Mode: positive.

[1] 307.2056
msms = {69.071: (20, "C5H9+"), 79.055: (18, "C6H7+"), 81.070: (28, "C6H9+"), 93.070: (34, "C7H9+"), 95.050: (42, "C6H7O+"), 97.065: (21, "C6H9O+"), 105.070: (40, "C8H9+"), 107.086: (24, "C8H11+"), 119.086: (50, "C9H11+"), 121.101: (26, "C9H13+"), 131.086: (29, "C10H11+"), 133.101: (48, "C10H13+"), 143.086: (41, "C11H11+"), 145.101: (41, "C11H13+"), 157.101: (49, "C12H13+"), 159.117: (29, "C12H15+"), 169.101: (22, "C13H13+"), 171.117: (36, "C13H15+"), 173.133: (22, "C13H17+"), 181.101: (17, "C14H13+"), 182.109: (22, "C14H14+•"), 183.117: (44, "C14H15+"), 193.101: (15, "C15H13+"), 195.117: (27, "C15H15+"), 197.132: 36, 207.117: (20, "C16H15+"), 209.132: (32, "C16H17+ (loss of C6H10O)"), 211.148: (25, "C16H19+ (loss of C6H8O)"), 221.132: (28, "C17H17+ (loss of C5H10O)"), 223.148: (28, "C17H19+ (loss of C5H8O)"), 233.133: (18, "C18H17+ (loss of C4H10O)"), 237.163: 16, 263.179: 23, 279.211: (18, "C21H27+ (loss of CO)"), 289.194: 18, 307.205: (100, "C22H27O+ (precursor)")}
Annotation: Best ion formula, uncertain: C22H27O+. Retention time: 10.1 min.

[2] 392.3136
msms = {74.097: (24, "C4H12N+"), 236.162: (27, "C12H23NNaO2+"), 250.178: (19, "C13H25NNaO2+"), 375.132: 5, 392.314: (100, "C22H43NNaO3+ (precursor)")}
Annotation: The ion is C22H43NNaO3+. This ion alone may not settle the call. Retention time: 10.2 min.

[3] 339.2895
msms = {55.055: (51, "C4H7+"), 57.034: (44, "C3H5O+"), 57.071: (36, "C4H9+"), 67.055: (41, "C5H7+"), 69.071: (100, "C5H9+"), 71.050: (5, "C4H7O+"), 71.086: (22, "C5H11+"), 79.055: (12, "C6H7+"), 81.070: (56, "C6H9+"), 83.086: (80, "C6H11+"), 85.102: (10, "C6H13+"), 93.070: (19, "C7H9+"), 95.086: (65, "C7H11+"), 97.065: (12, "C6H9O+"), 97.102: (49, "C7H13+"), 99.081: 4, 107.086: (18, "C8H11+"), 109.102: (33, "C8H13+"), 111.081: (9, "C7H11O+"), 111.117: (14, "C8H15+"), 121.102: (30, "C9H13+"), 123.117: (11, "C9H15+"), 125.096: (7, "C8H13O+"), 125.133: 4, 135.117: (26, "C10H15+"), 137.132: 3, 139.112: (5, "C9H15O+"), 149.133: (11, "C11H17+"), 151.148: 2, 153.126: 2, 163.148: (5, "C12H19+"), 165.164: 3, 177.163: 2, 247.242: (7, "C18H31+ (loss of C3H8O3)"), 265.253: (11, "C18H33O+ (loss of C3H6O2)"), 339.289: (72, "C21H39O3+ (precursor)")}
Annotation: Likely formula C21H40O4 ([M+H-H2O]+, ion C21H39O3+). Class: Glycerolipids. Retention time: 10.2 min.

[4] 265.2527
msms = {55.055: (46, "C4H7+"), 57.034: (4, "C3H5O+"), 57.071: (38, "C4H9+"), 67.055: (61, "C5H7+"), 69.071: (99, "C5H9+"), 71.050: (8, "C4H7O+"), 71.086: (27, "C5H11+"), 79.055: (24, "C6H7+"), 81.070: (83, "C6H9+"), 83.086: (100, "C6H11+"), 85.065: (7, "C5H9O+"), 85.102: (16, "C6H13+"), 93.070: (45, "C7H9+"), 95.086: (94, "C7H11+"), 97.065: (29, "C6H9O+"), 97.102: (65, "C7H13+"), 99.081: (6, "C6H11O+"), 107.086: (35, "C8H11+"), 109.102: (52, "C8H13+"), 111.081: (21, "C7H11O+"), 111.117: (27, "C8H15+"), 113.096: 6, 121.101: (92, "C9H13+"), 123.117: (19, "C9H15+"), 125.096: (5, "C8H13O+"), 135.117: (75, "C10H15+"), 137.133: (4, "C10H17+"), 139.112: (9, "C9H15O+"), 149.133: (28, "C11H17+"), 151.149: (9, "C11H19+"), 163.148: (14, "C12H19+"), 165.165: (8, "C12H21+"), 177.164: (6, "C13H21+ (loss of C5H12O)"), 191.180: (4, "C14H23+ (loss of C4H10O)"), 247.242: (45, "C18H31+ (loss of H2O)"), 265.253: (74, "C18H33O+ (precursor)")}
Annotation: C18H34O2, seen as [M+H-H2O]+: FA 18:1. Class: fatty acid. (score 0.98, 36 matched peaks). Retention time: 10.2 min.

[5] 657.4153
msms = {67.055: (12, "C5H7+"), 79.055: (4, "C6H7+"), 81.070: (9, "C6H9+"), 93.071: (7, "C7H9+"), 95.086: (7, "C7H11+"), 105.070: (12, "C8H9+"), 107.086: (9, "C8H11+"), 109.102: (100, "C8H13+"), 117.071: (5, "C9H9+"), 119.086: (18, "C9H11+"), 121.065: (4, "C8H9O+"), 121.102: (18, "C9H13+"), 131.086: (5, "C10H11+"), 133.102: (8, "C10H13+"), 135.081: (8, "C9H11O+"), 137.097: (5, "C9H13O+"), 143.085: (6, "C11H11+"), 145.101: (11, "C11H13+"), 147.081: (14, "C10H11O+"), 149.096: (64, "C10H13O+"), 157.102: (6, "C12H13+"), 161.098: 7, 169.101: (7, "C13H13+"), 171.118: (6, "C13H15+"), 173.096: (5, "C12H13O+"), 173.133: (5, "C13H17+"), 181.102: (5, "C14H13+"), 182.109: 5, 197.133: (7, "C15H17+"), 199.114: 5, 203.145: 5, 215.143: 10, 225.129: 6, 293.189: 5, 303.325: 10, 375.718: 5}
Annotation: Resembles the [M+H]+ spectrum of Fucoxanthin (CC(=O)OC1CC(C)(C)C(=C=CC(C)=CC=CC(C)=CC=CC=C(C)C=CC=C(C)C(=O)CC23OC2(C)CC(O)CC3(C)C)C(C)(O)C1, m/z 659.4306); the precursor differs by -H2. Formula C42H56O6, [M+H]+. Probably two fewer hydrogens (one more ring or double bond); the site is not known. The scaffold is a hypothesis. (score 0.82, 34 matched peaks). Retention time: 10.3 min.

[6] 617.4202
msms = {67.055: (16, "C5H7+"), 69.034: (4, "C4H5O+"), 69.071: 6, 79.055: (4, "C6H7+"), 81.070: (7, "C6H9+"), 83.086: (8, "C6H11+"), 85.102: 4, 91.055: (6, "C7H7+"), 93.070: (9, "C7H9+"), 95.086: (6, "C7H11+"), 105.070: (11, "C8H9+"), 107.086: (14, "C8H11+"), 109.102: (100, "C8H13+"), 119.086: (13, "C9H11+"), 121.101: (14, "C9H13+"), 125.096: 5, 131.086: (6, "C10H11+"), 133.101: (9, "C10H13+"), 135.081: (10, "C9H11O+"), 137.096: (4, "C9H13O+"), 143.086: (6, "C11H11+"), 145.101: (11, "C11H13+"), 147.081: (12, "C10H11O+"), 157.102: (7, "C12H13+"), 159.081: (8, "C11H11O+"), 161.097: (6, "C11H13O+"), 167.108: 9, 169.102: (6, "C13H13+"), 171.117: (5, "C13H15+"), 173.096: (6, "C12H13O+"), 173.133: (4, "C13H17+"), 195.118: (5, "C15H15+"), 197.134: 4, 233.154: 5, 474.466: 5, 617.419: (4, "C40H57O5+ (precursor)")}
Annotation: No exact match. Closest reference: Fucoxanthin, CC(=O)OC1CC(C)(C)C(=C=CC(C)=CC=CC(C)=CC=CC=C(C)C=CC=C(C)C(=O)CC23OC2(C)CC(O)CC3(C)C)C(C)(O)C1 ([M+H]+ 659.4306), shifted by -42.0106 (-C2H2O). Likely C40H56O5, observed as [M+H]+. Probably an acetyl group removed; the site is not known. Treat the relationship as a lead only. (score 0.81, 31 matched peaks). Retention time: 10.3 min.

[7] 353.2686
msms = {55.055: (7, "C4H7+"), 57.034: (9, "C3H5O+"), 67.055: (81, "C5H7+"), 69.070: (17, "C5H9+"), 79.055: (22, "C6H7+"), 81.071: (100, "C6H9+"), 83.086: (14, "C6H11+"), 91.055: (9, "C7H7+"), 93.070: (45, "C7H9+"), 95.086: (76, "C7H11+"), 97.102: (7, "C7H13+"), 105.070: (10, "C8H9+"), 107.086: (36, "C8H11+"), 109.102: (58, "C8H13+"), 117.070: (7, "C9H9+"), 119.086: (15, "C9H11+"), 121.102: (42, "C9H13+"), 123.117: (31, "C9H15+"), 131.086: (19, "C10H11+"), 133.101: (18, "C10H13+"), 135.117: (44, "C10H15+"), 137.133: (12, "C10H17+"), 145.101: (18, "C11H13+"), 147.117: (16, "C11H15+"), 149.133: (23, "C11H17+"), 159.117: (18, "C12H15+"), 161.132: (11, "C12H17+"), 163.148: (16, "C12H19+"), 173.132: (14, "C13H17+"), 175.147: 7, 177.164: (7, "C13H21+"), 187.148: (15, "C14H19+"), 216.747: 32, 243.212: (20, "C18H27+"), 261.221: (84, "C18H29O+ (loss of C3H8O3)"), 353.269: (14, "C21H37O4+ (precursor)")}
Annotation: [M+H]+ of MG 18:3, C21H36O4. Retention time: 10.3 min.

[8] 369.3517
msms = {55.055: (10, "C4H7+"), 57.071: (21, "C4H9+"), 67.055: (22, "C5H7+"), 69.071: (31, "C5H9+"), 71.086: (22, "C5H11+"), 79.055: (9, "C6H7+"), 81.070: (68, "C6H9+"), 83.086: (40, "C6H11+"), 85.102: (10, "C6H13+"), 91.055: (8, "C7H7+"), 93.070: (23, "C7H9+"), 95.086: (81, "C7H11+"), 97.102: (25, "C7H13+"), 105.070: (25, "C8H9+"), 107.086: (29, "C8H11+"), 109.102: (79, "C8H13+"), 111.117: (13, "C8H15+"), 119.086: (26, "C9H11+"), 121.101: (29, "C9H13+"), 123.117: (30, "C9H15+"), 133.101: (32, "C10H13+"), 135.117: (62, "C10H15+"), 147.117: (100, "C11H15+"), 149.133: (29, "C11H17+"), 161.133: (81, "C12H17+"), 163.148: (13, "C12H19+"), 175.148: (33, "C13H19+"), 189.164: (14, "C14H21+"), 201.164: (12, "C15H21+"), 203.180: (14, "C15H23+"), 215.180: (20, "C16H23+"), 229.195: (10, "C17H25+"), 233.226: (8, "C17H29+"), 243.211: (12, "C18H27+"), 259.242: (14, "C19H31+"), 369.351: (76, "C27H45+ (precursor)")}
Annotation: The ion is C27H45+. Class: Steroids and steroid derivatives. Retention time: 10.5 min.

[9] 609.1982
msms = {74.020: 3, 128.826: 3, 242.090: 3, 303.334: 4, 356.674: 4, 372.843: 3, 404.732: 3, 462.168: 11, 466.274: 3, 475.175: 3, 476.189: (8, "C20H26N7O7+"), 477.192: 27, 494.159: 16, 503.172: 46, 504.177: 12, 505.184: 7, 508.174: 6, 517.156: 3, 518.158: (4, "C17H22F2N9O8+ (loss of C6H5N)"), 521.181: 12, 531.164: 12, 532.175: (55, "C21H22F2N10O5+•"), 533.180: 14, 535.160: (6, "C23H20FN10O5+ (loss of H7FO3)"), 549.177: (100, "C21H23F2N10O6+ (loss of C2H4O2)"), 559.160: 4, 563.190: 4, 591.185: 8}
Annotation: Formula C23H26F2N10O8 ([M+H]+), rings plus double bonds: 15. No structure assigned. Retention time: 10.5 min.

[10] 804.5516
msms = {57.071: (11, "C4H9+"), 67.055: (6, "C5H7+"), 69.052: 3, 69.070: 3, 71.074: 7, 71.086: (8, "C5H11+"), 79.055: (5, "C6H7+"), 81.070: (8, "C6H9+"), 83.086: 4, 85.102: (4, "C6H13+"), 86.097: (66, "C5H12N+"), 91.055: (7, "C7H7+"), 93.070: (5, "C7H9+"), 95.086: (10, "C7H11+"), 105.070: (4, "C8H9+"), 109.102: 4, 119.086: (5, "C9H11+"), 125.000: 4, 131.085: 2, 133.101: 3, 146.982: (100, "C2H5NaO4P+"), 184.073: 27, 188.009: 2, 313.273: 8, 489.236: 2, 599.502: (10, "C37H68NaO4+"), 621.485: (82, "C39H66NaO4+"), 745.477: 13, 804.562: (4, "C44H80NNaO8P+ (precursor)")}
Annotation: Likely formula C44H80NO8P ([M+Na]+, ion C44H80NNaO8P+). Class: Glycerophospholipids. Retention time: 10.6 min.

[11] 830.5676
msms = {60.081: (5, "C3H10N+"), 67.055: (5, "C5H7+"), 69.070: (4, "C5H9+"), 71.074: 4, 79.055: 3, 81.070: (5, "C6H9+"), 83.086: 3, 86.097: (49, "C5H12N+"), 91.055: (5, "C7H7+"), 93.070: 3, 95.086: (6, "C7H11+"), 97.102: 2, 105.070: 3, 109.101: 2, 119.086: 2, 125.000: 11, 146.982: (49, "C2H5NaO4P+"), 184.073: 100, 185.077: 5, 339.290: 3, 489.237: 2, 625.518: 4, 647.500: (37, "C34H73NaO7P+"), 771.493: 5}
Annotation: The ion is C46H82NNaO8P+. Class: Glycerophospholipids. Retention time: 10.7 min.

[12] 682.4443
msms = {60.081: (5, "C3H10N+"), 86.097: (16, "C5H12N+"), 125.000: (7, "C2H6O4P+"), 144.102: 4, 184.073: (100, "C5H15NO4P+"), 236.149: (16, "C10H22NO5+"), 446.347: 4, 472.364: 11}
Annotation: The ion is C37H65NO8P+. Class: Glycerophospholipids. Retention time: 10.7 min.

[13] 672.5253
msms = {87.045: (7, "C4H7O2+"), 89.060: (100, "C4H9O2+"), 130.086: 2, 131.070: 2, 133.086: (52, "C6H13O3+"), 177.112: (12, "C8H17O4+"), 221.136: 2, 303.320: 3}
Annotation: Likely formula C34H70O11 ([M+NH4]+, ion C34H74NO11+). Class: Organooxygen compounds. Retention time: 10.8 min.
Structure candidates for C34H70O11 [M+NH4]+, most likely first: CCCCCCCCCCCCCCOCCOCCOCCOCCOCCOCCOCCOCCOCCOCCO, p=28%; CCCCCCCCCCCCC(C)OCCOCCOCCOCCOCCOCCOCCOCCOCCOCCO (in silico), p=5%; not listed, p=67%

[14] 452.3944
msms = {57.070: (13, "C4H9+"), 71.086: (9, "C5H11+"), 74.097: 29, 85.102: (7, "C6H13+"), 89.060: 100, 98.871: 4, 133.086: 48, 151.097: (7, "C6H15O4+"), 177.112: 8, 195.123: (5, "C8H19O5+"), 196.099: 4, 216.839: 28, 239.149: (18, "C10H23O6+"), 303.326: 6}
Annotation: The ion is C24H54NO6+. Class: Organooxygen compounds. Retention time: 10.9 min.

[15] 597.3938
msms = {67.055: (12, "C5H7+"), 74.097: 24, 79.055: (7, "C6H7+"), 81.071: (8, "C6H9+"), 83.086: (10, "C6H11+"), 91.055: (7, "C7H7+"), 93.070: (12, "C7H9+"), 105.070: (11, "C8H9+"), 107.086: (16, "C8H11+"), 109.065: (9, "C7H9O+"), 109.101: (100, "C8H13+"), 119.085: (24, "C9H11+"), 121.101: (23, "C9H13+"), 131.086: (11, "C10H11+"), 133.101: (15, "C10H13+"), 137.096: (13, "C9H13O+"), 143.085: (9, "C11H11+"), 145.101: (18, "C11H13+"), 147.081: (8, "C10H11O+"), 149.096: (53, "C10H13O+"), 157.102: (20, "C12H13+"), 159.080: (15, "C11H11O+"), 159.117: (9, "C12H15+"), 161.097: (8, "C11H13O+"), 169.101: (8, "C13H13+"), 171.117: (8, "C13H15+"), 173.133: (7, "C13H17+"), 183.117: (8, "C14H15+"), 195.117: (9, "C15H15+"), 197.133: (7, "C15H17+"), 209.133: (13, "C16H17+"), 213.127: 8, 215.143: 11, 462.234: 7, 537.265: 10, 597.391: (21, "C40H53O4+ (precursor)")}
Annotation: The ion is C40H53O4+. Class: Prenol lipids. Retention time: 11.0 min.

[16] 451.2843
msms = {81.070: (26, "C6H9+"), 93.070: (52, "C7H9+"), 105.070: (31, "C8H9+"), 107.086: (36, "C8H11+"), 109.065: (73, "C7H9O+"), 119.086: (65, "C9H11+"), 121.065: (29, "C8H9O+"), 121.101: (21, "C9H13+"), 123.081: (32, "C8H11O+"), 131.086: (23, "C10H11+"), 133.101: (48, "C10H13+"), 135.081: (60, "C9H11O+"), 137.060: (20, "C8H9O2+"), 145.101: (45, "C11H13+"), 147.080: (25, "C10H11O+"), 149.096: (22, "C10H13O+"), 151.075: (74, "C9H11O2+"), 157.102: (43, "C12H13+"), 159.117: (19, "C12H15+"), 161.097: (20, "C11H13O+"), 171.117: (34, "C13H15+"), 173.097: (20, "C12H13O+"), 175.112: (21, "C12H15O+"), 183.117: (29, "C14H15+"), 189.128: (32, "C13H17O+"), 197.133: (20, "C15H17+"), 199.111: 24, 201.127: 20, 207.138: (36, "C13H19O2+"), 213.128: (25, "C15H17O+"), 217.122: (40, "C14H17O2+"), 234.161: (33, "C15H22O2+•"), 273.185: (19, "C18H25O2+"), 312.209: (78, "C21H28O2+•"), 313.216: 23, 451.284: (100, "C29H39O4+ (precursor)")}
Annotation: Best ion formula, uncertain: C29H39O4+. Retention time: 11.1 min.

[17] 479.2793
msms = {57.071: (16, "C4H9+"), 74.097: 29, 81.070: (24, "C6H9+"), 93.070: (24, "C7H9+"), 105.070: (49, "C8H9+"), 107.086: (25, "C8H11+"), 109.065: (100, "C7H9O+"), 119.086: (42, "C9H11+"), 123.081: (25, "C8H11O+"), 131.086: (30, "C10H11+"), 133.101: (27, "C10H13+"), 135.080: (37, "C9H11O+"), 143.086: (22, "C11H11+"), 145.101: (40, "C11H13+"), 147.081: (18, "C10H11O+"), 149.096: (19, "C10H13O+"), 151.075: (46, "C9H11O2+"), 157.101: (34, "C12H13+"), 159.117: (23, "C12H15+"), 161.096: 25, 165.091: (28, "C10H13O2+"), 169.101: (20, "C13H13+"), 171.117: (30, "C13H15+"), 177.091: (17, "C11H13O2+"), 183.117: (31, "C14H15+"), 189.128: (22, "C13H17O+"), 195.117: (43, "C15H15+"), 207.138: (18, "C13H19O2+"), 209.133: (18, "C16H17+"), 213.128: (28, "C15H17O+"), 221.153: (17, "C14H21O2+"), 225.128: (20, "C16H17O+"), 286.192: 33, 312.208: 69, 433.273: 44, 479.279: (86, "C30H39O5+ (precursor)")}
Annotation: The ion is C30H39O5+. Retention time: 11.2 min.

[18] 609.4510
msms = {55.055: (20, "C4H7+"), 67.055: (83, "C5H7+"), 69.071: (36, "C5H9+"), 79.055: (58, "C6H7+"), 81.070: (96, "C6H9+"), 83.086: (22, "C6H11+"), 91.055: (68, "C7H7+"), 93.070: (69, "C7H9+"), 95.086: (80, "C7H11+"), 105.070: (62, "C8H9+"), 107.086: (51, "C8H11+"), 109.102: (47, "C8H13+"), 117.070: (37, "C9H9+"), 119.086: (75, "C9H11+"), 121.101: (55, "C9H13+"), 131.086: (48, "C10H11+"), 133.101: (63, "C10H13+"), 135.117: (40, "C10H15+"), 143.085: (19, "C11H11+"), 145.101: (49, "C11H13+"), 147.117: (55, "C11H15+"), 149.133: (26, "C11H17+"), 157.101: (30, "C12H13+"), 159.117: (59, "C12H15+"), 161.133: (100, "C12H17+"), 171.117: (43, "C13H15+"), 173.133: (60, "C13H17+"), 175.148: (53, "C13H19+"), 185.132: (33, "C14H17+"), 187.148: (22, "C14H19+"), 199.148: (23, "C15H19+"), 241.195: (52, "C18H25+"), 257.190: (21, "C18H25O+"), 259.206: (51, "C18H27O+"), 333.242: 29, 609.451: (60, "C39H61O5+ (precursor)")}
Annotation: The ion is C39H61O5+. Retention time: 11.2 min.

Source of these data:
Source: Alaria esculenta
Mass spectrometer: Q Exactive HF
Preparation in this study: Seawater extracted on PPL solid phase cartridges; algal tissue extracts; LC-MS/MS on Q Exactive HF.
Setting: kelp forest site 2
Material: algal tissue extract
Study: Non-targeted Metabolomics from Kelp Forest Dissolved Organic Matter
